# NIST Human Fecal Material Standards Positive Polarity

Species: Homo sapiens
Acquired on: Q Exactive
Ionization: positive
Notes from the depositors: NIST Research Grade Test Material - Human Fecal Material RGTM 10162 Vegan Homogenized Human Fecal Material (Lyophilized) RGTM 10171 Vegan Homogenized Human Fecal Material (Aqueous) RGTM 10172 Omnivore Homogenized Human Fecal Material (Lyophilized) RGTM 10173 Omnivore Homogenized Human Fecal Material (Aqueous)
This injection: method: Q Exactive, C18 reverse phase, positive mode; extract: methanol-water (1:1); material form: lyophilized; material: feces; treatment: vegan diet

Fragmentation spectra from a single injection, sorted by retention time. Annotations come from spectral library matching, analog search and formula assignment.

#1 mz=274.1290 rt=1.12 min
**very strong** 274.129 [C12H20NO6+ (precursor)]
**strong** 256.118 [C12H18NO5+ (loss of H2O)], 86.097 [C5H12N+], 157.134
**medium** 101.060 [C5H9O2+], 196.098 [C10H14NO3+ (loss of C2H6O3)], 128.071 [C6H10NO2+], 238.108 [C12H16NO4+ (loss of 2 H2O)], 156.102 [C8H14NO2+], 55.055 [C4H7+], 100.076 [C5H10NO+], 84.081 [C5H10N+], 116.071 [C5H10NO2+], 70.066 [C4H8N+], 229.064, 156.066 [C7H10NO3+], 232.118 [C10H18NO5+ (loss of C2H2O)], 214.108 [C10H16NO4+ (loss of C2H4O2)]
ID: Composition C12H20NO6+; not identified further. (p = 0.99)

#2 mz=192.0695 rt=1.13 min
**very strong** 104.053 [C4H10NS+ (loss of C3H4O3)], 144.066 [C6H10NO3+ (loss of CH4S)], 98.060 [C5H8NO+ (loss of C2H6O2S)]
**strong** 150.059 [C5H12NO2S+ (loss of C2H2O)], 133.032 [C5H9O2S+ (loss of C2H5NO)], 56.050 [C3H6N+]
**medium** 170.914, 188.925, 146.064 [C6H12NOS+ (loss of CH2O2)], 61.011 [C2H5S+], 128.107, 102.055 [C4H8NO2+ (loss of C3H6OS)], 145.069
ID: Putatively N-acetyl-dl-methionine (C7H13NO3S, [M+H]+): C(CC(NC(C)=O)C(=O)O)SC Alternative with the same formula: CCCC(=O)NC(CS)C(=O)O.

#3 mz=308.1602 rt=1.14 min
**very strong** 120.081 [C8H10N+], 191.119 [C11H15N2O+]
**medium** 84.081 [C5H10N+], 101.060 [C5H9O2+], 271.111, 86.097 [C5H12N+], 70.066 [C4H8N+], 55.055 [C4H7+], 192.122, 121.084, 291.134 [C15H19N2O4+ (loss of NH3)], 237.124 [C12H17N2O3+ (loss of C3H5NO)], 130.087 [C6H12NO2+], 219.113 [C12H15N2O2+ (loss of C3H7NO2)], 192.066 [C10H10NO3+], 209.129 [C11H17N2O2+ (loss of C4H5NO2)]
**weak** 244.108 [C13H14N3O2+ (loss of C2H8O2)], 166.087 [C9H12NO2+]
ID: Ion C15H22N3O4+, likely [M+H]+ of C15H21N3O4; structure open. (p = 0.91).
Candidates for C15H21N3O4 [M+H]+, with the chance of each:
  H-Ala-Phe-Ala-OH, CC(N)C(=O)NC(Cc1ccccc1)C(=O)NC(C)C(=O)O: 0.10
  none of these: 0.90

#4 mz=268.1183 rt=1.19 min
**very strong** 176.107 [C11H14NO+ (loss of C2H4O4)], 204.102 [C12H14NO2+ (loss of CH2O2 + H2O)]
**strong** 222.113 [C12H16NO3+ (loss of CH2O2)], 192.102 [C11H14NO2+ (loss of C2H4O3)], 114.092 [C6H12NO+], 101.060 [C5H9O2+]
**medium** 251.139, 134.097 [C9H12N+], 180.102 [C10H14NO2+ (loss of C3H4O3)], 209.129, 162.092 [C10H12NO+], 118.087 [C5H12NO2+], 255.061, 240.123 [C12H18NO4+ (loss of CO)], 151.087, 250.108 [C13H16NO4+ (loss of H2O)], 205.106, 268.118 [C13H18NO5+ (precursor)]
ID: Composition C13H18NO5+; not identified further. (p = 0.99)

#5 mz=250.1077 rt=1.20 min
**very strong** 204.103 [C12H14NO2+ (loss of CH2O2)], 176.108 [C11H14NO+ (loss of C2H2O3)]
**strong** 134.097 [C9H12N+], 250.108 [C13H16NO4+ (precursor)]
**medium** 158.097 [C11H12N+ (loss of C2H4O4)], 178.087 [C10H12NO2+ (loss of C3H4O2)], 101.060 [C5H9O2+], 205.106, 222.113 [C12H16NO3+ (loss of CO)], 138.053, 152.071 [C8H10NO2+ (loss of C5H6O2)], 177.111, 55.055 [C4H7+], 155.071 [C8H11O3+ (loss of C5H5NO)], 179.090, 86.097 [C5H12N+], 193.134, 150.055 [C8H8NO2+]
ID: Composition C13H16NO4+; not identified further. (p = 0.98)

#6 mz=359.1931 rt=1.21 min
**very strong** 359.193 [C15H27N4O6+ (precursor)]
**strong** 109.102 [C8H13+]
**medium** 86.097 [C5H12N+], 70.066 [C4H8N+]
**weak** 146.093 [C5H12N3O2+], 67.055 [C5H7+], 84.081 [C5H10N+], 129.103 [C6H13N2O+], 72.081 [C4H10N+], 242.114 [C10H16N3O4+], 127.112 [C8H15O+], 132.102 [C6H14NO2+], 116.071 [C5H10NO2+], 87.044 [C4H7O2+], 313.187 [C14H25N4O4+ (loss of CH2O2)], 241.127, 328.151 [C14H22N3O6+ (loss of CH5N)], 86.060 [C4H8NO+]
ID: Ion formula probably C15H27N4O6+. (p = 0.75).
Candidates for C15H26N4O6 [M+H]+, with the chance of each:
  Pro-Lys-Asp, NCCCCC(NC(=O)C1CCCN1)C(=O)NC(CC(=O)O)C(=O)O: 0.18
  prolylaspartyllysine, NCCCCC(NC(=O)C(CC(=O)O)NC(=O)C1CCCN1)C(=O)O: 0.08
  Asp-Lys-Pro, NCCCCC(NC(=O)C(N)CC(=O)O)C(=O)N1CCCC1C(=O)O: 0.06
  Lys-Asp-Pro, NCCCCC(N)C(=O)NC(CC(=O)O)C(=O)N1CCCC1C(=O)O: 0.05
  none of these: 0.63

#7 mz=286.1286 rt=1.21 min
**very strong** 176.108 [C11H14NO+], 204.103 [C12H14NO2+ (loss of CH6O4)], 192.103 [C11H14NO2+ (loss of C2H6O4)]
**strong** 222.113 [C12H16NO3+ (loss of CH2O2 + H2O)], 180.102 [C10H14NO2+]
**medium** 210.113 [C11H16NO3+ (loss of C2H4O3)], 162.092 [C10H12NO+], 240.123 [C12H18NO4+ (loss of CH2O2)], 205.106, 101.060 [C5H9O2+], 134.097 [C9H12N+], 177.111, 81.034 [C5H5O+], 250.108 [C13H16NO4+ (loss of 2 H2O)], 223.117, 224.092 [C11H14NO4+ (loss of C2H6O2)], 55.055 [C4H7+], 194.118 [C11H16NO2+ (loss of C2H4O4)]
ID: Ion C13H20NO6+, likely [M+H]+ of C13H19NO6; structure open. (p = 0.95)

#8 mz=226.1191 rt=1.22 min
**very strong** 208.109 [C10H14N3O2+ (loss of H2O)], 226.119 [C10H16N3O3+ (precursor)]
**strong** 126.055 [C6H8NO2+]
**medium** 101.060 [C5H9O2+], 140.082 [C6H10N3O+ (loss of C4H6O2)], 55.055 [C4H7+], 209.112, 87.044 [C4H7O2+], 210.077
**weak** 190.098 [C10H12N3O+ (loss of 2 H2O)], 83.049 [C5H7O+], 116.972
ID: Ion C10H16N3O3+, likely [M+H]+ of C10H15N3O3; structure open. (p = 0.71)

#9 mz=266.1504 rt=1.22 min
**very strong** 146.093 [C5H12N3O2+]
**strong** 121.065 [C8H9O+]
**medium** 207.066, 176.107 [C11H14NO+ (loss of C2H6N2O2)], 204.103 [C12H14NO2+ (loss of CH6N2O)], 122.072 [C6H8N3+], 266.150 [C13H20N3O3+ (precursor)], 192.102 [C11H14NO2+ (loss of C2H6N2O)], 222.113 [C12H16NO3+ (loss of CH4N2)], 114.092 [C6H12NO+], 87.044 [C4H7O2+], 147.096
**weak** 101.060 [C5H9O2+]
ID: Ion formula probably C13H20N3O3+. (p = 0.71)

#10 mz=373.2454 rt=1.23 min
**very strong** 86.097 [C5H12N+], 185.165 [C10H21N2O+]
**strong** 72.081 [C4H10N+], 213.160 [C11H21N2O2+]
**medium** 161.092 [C6H13N2O3+], 199.181 [C11H23N2O+], 186.169, 227.175 [C12H23N2O2+]
**weak** 113.096 [C7H13O+], 284.197 [C14H26N3O3+ (loss of C3H7NO2)], 87.100
ID: Ion C17H33N4O5+, likely [M+H]+ of C17H32N4O5; structure open. Class: Polypeptides. (p = 0.99).
Candidates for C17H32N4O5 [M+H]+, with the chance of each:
  CCC(C)C(NC(=O)C(N)C(C)C)C(=O)NC(C)C(=O)NC(C)C(=O)O (in silico): 0.15
  none of these: 0.85

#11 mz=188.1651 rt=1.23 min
**very strong** 188.165 [C10H22NO2+ (precursor)]
**strong** 101.060 [C5H9O2+ (loss of C5H13N)]
**medium** 100.076 [C5H10NO+ (loss of C5H12O)], 88.112 [C5H14N+], 71.086 [C5H11+], 125.060, 146.061, 55.055 [C4H7+]
**weak** 142.159 [C9H20N+ (loss of CH2O2)], 118.087 [C5H12NO2+ (loss of C5H10)], 83.049 [C5H7O+], 130.050, 86.097 [C5H12N+], 102.063, 56.050 [C3H6N+], 170.155 [C10H20NO+ (loss of H2O)], 81.034 [C5H5O+], 118.065
ID: Ion C10H22NO2+, likely [M+H]+ of C10H21NO2; structure open. (p = 0.97).
Candidates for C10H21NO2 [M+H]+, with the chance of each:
  5-(pentan-2-ylamino)pentanoic acid, CCCC(C)NCCCCC(=O)O: 0.05
  3-methyl-2-(pentan-2-ylamino)butanoic acid, CCCC(C)NC(C(=O)O)C(C)C: 0.05
  none of these: 0.90

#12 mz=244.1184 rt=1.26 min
**very strong** 244.118 [C11H18NO5+ (precursor)]
**strong** 198.113 [C10H16NO3+ (loss of CH2O2)], 226.108 [C11H16NO4+ (loss of H2O)], 101.060 [C5H9O2+]
**medium** 184.097 [C9H14NO3+ (loss of C2H4O2)], 100.076 [C5H10NO+], 130.087 [C6H12NO2+], 180.102 [C10H14NO2+ (loss of CH2O2 + H2O)], 121.065 [C8H9O+], 86.097 [C5H12N+], 70.066 [C4H8N+], 186.113 [C9H16NO3+ (loss of C2H2O2)], 114.067, 84.081 [C5H10N+], 55.055 [C4H7+], 166.087 [C9H12NO2+ (loss of C2H6O3)], 126.055 [C6H8NO2+], 98.060 [C5H8NO+]
ID: Composition C11H18NO5+; not identified further. (p = 0.99)

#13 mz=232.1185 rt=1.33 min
**very strong** 100.076 [C5H10NO+]
**strong** 168.102 [C9H14NO2+ (loss of CH2O2 + H2O)], 214.108 [C10H16NO4+ (loss of H2O)], 72.081 [C4H10N+], 196.098 [C10H14NO3+ (loss of 2 H2O)], 86.097 [C5H12N+], 130.066 [C9H8N+]
**medium** 76.040 [C2H6NO2+], 74.060 [C3H8NO+], 160.097 [C7H14NO3+ (loss of C3H4O2)], 133.076, 90.055 [C3H8NO2+], 191.935, 101.060 [C5H9O2+], 116.071 [C5H10NO2+], 145.032, 114.055 [C5H8NO2+], 137.060 [C8H9O2+ (loss of C2H9NO3)]
ID: Composition C10H18NO5+; not identified further. (p = 0.95)

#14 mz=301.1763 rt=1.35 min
**very strong** 301.176 [C14H25N2O5+ (precursor)]
**strong** 255.171 [C13H23N2O3+ (loss of CH2O2)]
**medium** 86.097 [C5H12N+], 285.124, 70.066 [C4H8N+], 237.161 [C13H21N2O2+ (loss of CH2O2 + H2O)], 256.174
**weak** 199.181 [C11H23N2O+], 158.118 [C8H16NO2+], 84.081 [C5H10N+], 141.103 [C7H13N2O+], 229.155 [C11H21N2O3+ (loss of C3H4O2)], 72.081 [C4H10N+], 138.092 [C8H12NO+], 129.103 [C6H13N2O+], 126.092 [C7H12NO+], 202.087 [C12H12NO2+ (loss of C2H13NO3)], 227.175 [C12H23N2O2+ (loss of C2H2O3)]
ID: Composition C14H25N2O5+; not identified further. Class: Carboxylic acids and derivatives. (p = 0.96).
Candidates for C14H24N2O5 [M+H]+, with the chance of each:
  CC(C)CC(NC(C)C(=O)N1CCCC1C(=O)O)C(=O)O: 0.11
  none of these: 0.89

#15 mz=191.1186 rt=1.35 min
**very strong** 130.066 [C9H8N+ (loss of C2H7NO)]
**medium** 174.092 [C11H12NO+ (loss of NH3)], 131.069, 132.081 [C9H10N+ (loss of C2H5NO)], 60.045 [C2H6NO+]
ID: Composition C11H15N2O+; not identified further. Class: Indoles and derivatives. (p = 0.99)

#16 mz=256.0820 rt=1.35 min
**very strong** 180.066 [C9H10NO3+ (loss of C2H4O3)]
**strong** 152.071 [C8H10NO2+], 112.076 [C6H10NO+], 195.066 [C10H11O4+ (loss of CH3NO2)], 70.066 [C4H8N+], 126.055 [C6H8NO2+], 210.077 [C10H12NO4+ (loss of CH2O2)], 198.077 [C9H12NO4+ (loss of C2H2O2)], 240.123
**medium** 238.071 [C11H12NO5+ (loss of H2O)], 177.055 [C10H9O3+ (loss of CH5NO3)], 140.071 [C7H10NO2+], 134.060 [C8H8NO+], 181.069, 100.076 [C5H10NO+], 210.113, 114.128, 192.066 [C10H10NO3+ (loss of CH2O2 + H2O)]
ID: Ion C11H14NO6+, likely [M+H]+ of C11H13NO6; structure open. (p = 0.98)

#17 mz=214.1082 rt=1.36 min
**very strong** 168.102 [C9H14NO2+ (loss of CH2O2)], 170.081 [C8H12NO3+ (loss of C2H4O)]
**strong** 84.081 [C5H10N+], 196.097 [C10H14NO3+ (loss of H2O)], 82.065 [C5H8N+], 214.108 [C10H16NO4+ (precursor)], 151.076 [C9H11O2+ (loss of CH5NO2)], 130.050 [C5H8NO3+ (loss of C5H8O)], 128.071 [C6H10NO2+ (loss of C4H6O2)], 155.071 [C8H11O3+ (loss of C2H5NO)], 198.077 [C9H12NO4+ (loss of CH4)], 86.097 [C5H12N+], 197.093
**medium** 170.118 [C9H16NO2+ (loss of CO2)], 85.065 [C5H9O+], 88.076 [C4H10NO+], 156.102 [C8H14NO2+ (loss of C2H2O2)], 179.071 [C10H11O3+ (loss of H2O + NH3)]
ID: Composition C10H16NO4+; not identified further. (p = 0.94)

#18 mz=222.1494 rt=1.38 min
**very strong** 222.149 [C13H20NO2+ (precursor)]
**strong** 122.097 [C8H12N+]
**medium** 118.087 [C5H12NO2+], 107.049 [C7H7O+], 101.060 [C5H9O2+], 55.055 [C4H7+], 141.959
**weak** 123.100, 155.975, 113.964, 206.082, 137.965, 83.049 [C5H7O+], 177.957, 207.077, 86.097 [C5H12N+], 200.973, 100.076 [C5H10NO+]
ID: Composition C13H20NO2+; not identified further. (p = 0.97)

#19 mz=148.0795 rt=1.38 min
**very strong** 75.027 [C3H7S+ (loss of C3H7NO)], 100.076 [C5H10NO+ (loss of CH4S)]
**strong** 84.045 [C4H6NO+ (loss of C2H8S)]
**medium** 102.055, 130.050
ID: Ion C6H14NOS+, likely [M+H]+ of C6H13NOS; structure open. Class: Carboximidic acids and derivatives. (p = 0.97).
Candidates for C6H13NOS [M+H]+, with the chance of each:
  N-(2-methylsulfanylethyl)propanamide, CCC(=O)NCCSC (in silico): 0.22
  none of these: 0.78

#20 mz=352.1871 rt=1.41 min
**very strong** 143.118 [C7H15N2O+], 72.081 [C4H10N+]
**strong** 171.113 [C8H15N2O2+], 182.082 [C9H12NO3+]
**medium** 136.076 [C8H10NO+], 165.055 [C9H9O3+], 352.188 [C17H26N3O5+ (precursor)], 311.008, 267.018, 84.081 [C5H10N+], 70.066 [C4H8N+], 86.097 [C5H12N+], 210.125 [C10H16N3O2+], 120.081 [C8H10N+], 116.071 [C5H10NO2+], 144.122, 166.087 [C9H12NO2+], 253.119 [C12H17N2O4+ (loss of C5H9NO)]
ID: Ion C17H26N3O5+, likely [M+H]+ of C17H25N3O5; structure open. (p = 0.95).
Candidates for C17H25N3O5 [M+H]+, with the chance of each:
  Ala-Val-Tyr, CC(N)C(=O)NC(C(=O)NC(Cc1ccc(O)cc1)C(=O)O)C(C)C: 0.51
  Val-Ala-Tyr, CC(NC(=O)C(N)C(C)C)C(=O)NC(Cc1ccc(O)cc1)C(=O)O: 0.10
  Gly-Leu-Tyr, CC(C)CC(NC(=O)CN)C(=O)NC(Cc1ccc(O)cc1)C(=O)O: 0.08
  none of these: 0.31
